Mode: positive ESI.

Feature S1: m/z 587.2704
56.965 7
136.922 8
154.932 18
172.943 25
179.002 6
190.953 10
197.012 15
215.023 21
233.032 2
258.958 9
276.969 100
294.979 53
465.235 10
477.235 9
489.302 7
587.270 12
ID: Unknown. It comes off at 5.4 min.

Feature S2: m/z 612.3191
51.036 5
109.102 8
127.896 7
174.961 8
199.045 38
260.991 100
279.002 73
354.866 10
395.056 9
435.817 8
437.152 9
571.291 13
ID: No confident match or formula. It comes off at 5.3 min.

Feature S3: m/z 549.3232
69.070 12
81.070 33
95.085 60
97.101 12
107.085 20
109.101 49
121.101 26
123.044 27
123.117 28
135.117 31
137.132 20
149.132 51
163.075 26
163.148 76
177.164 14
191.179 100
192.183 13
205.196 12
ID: Likely formula C31H48O6S ([M+H]+, ion C31H49O6S+). Class: Prenol lipids. (p = 0.92). It comes off at 5.6 min.
Annotated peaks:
69.070 C5H9+
81.070 C6H9+
95.085 C7H11+
97.101 C7H13+
107.085 C8H11+
109.101 C8H13+
123.044 C7H7O2+
123.117 C9H15+
137.132 C10H17+
149.132 C11H17+
163.075 C10H11O2+
163.148 C12H19+
177.164 C13H21+
191.179 C14H23+
205.196 C15H25+

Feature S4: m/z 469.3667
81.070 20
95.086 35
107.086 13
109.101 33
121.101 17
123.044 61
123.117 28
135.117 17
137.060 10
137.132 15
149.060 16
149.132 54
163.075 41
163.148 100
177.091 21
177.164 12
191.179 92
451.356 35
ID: Level 3: related to the [M+H-H2O]+ ion of Allobetulin, CC1(C)CCC23CCC4(C)C(CCC5C6(C)CCC(O)C(C)(C)C6CCC54C)C2C1OC3, with +CO2 (+43.9898 Da). (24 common, 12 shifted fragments) Ion formula C31H49O3+. Suggests a carboxyl group added. Treat the relationship as a lead only. It comes off at 5.6 min.
Annotated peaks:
81.070 C6H9+
95.086 C7H11+
107.086 C8H11+
109.101 C8H13+
123.044 C7H7O2+
123.117 C9H15+
137.060 C8H9O2+
137.132 C10H17+
149.060 C9H9O2+
149.132 C11H17+
163.075 C10H11O2+
163.148 C12H19+
177.091 C11H13O2+
177.164 C13H21+
191.179 C14H23+
451.356 C31H47O2+

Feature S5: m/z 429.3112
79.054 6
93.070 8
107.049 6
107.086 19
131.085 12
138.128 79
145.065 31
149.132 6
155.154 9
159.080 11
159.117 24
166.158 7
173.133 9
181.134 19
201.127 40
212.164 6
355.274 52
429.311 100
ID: Composition C26H41N2O3+; not identified further. (p = 0.96). It comes off at 5.5 min.
Annotated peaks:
79.054 C6H7+
93.070 C7H9+
107.049 C7H7O+
107.086 C8H11+
131.085 C10H11+
138.128 C9H16N+
145.065 C10H9O+
149.132 C11H17+
155.154 C9H19N2+
159.080 C11H11O+
159.117 C12H15+
166.158 C11H20N+
173.133 C13H17+
181.134 C10H17N2O+
201.127 C14H17O+
212.164 C12H22NO2+
355.274 C23H35N2O+
429.311 precursor

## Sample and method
Source given for the study: environmental samples
Acquired on: Q Exactive
Study design: Environmental samples from many habitats (soil, sediment, water, plants, animals) contributed to the Earth Microbiome Project were profiled by untargeted LC-MS/MS. The design is a cross-habitat survey without a single intervention; blanks and QC mixes are included.
Sample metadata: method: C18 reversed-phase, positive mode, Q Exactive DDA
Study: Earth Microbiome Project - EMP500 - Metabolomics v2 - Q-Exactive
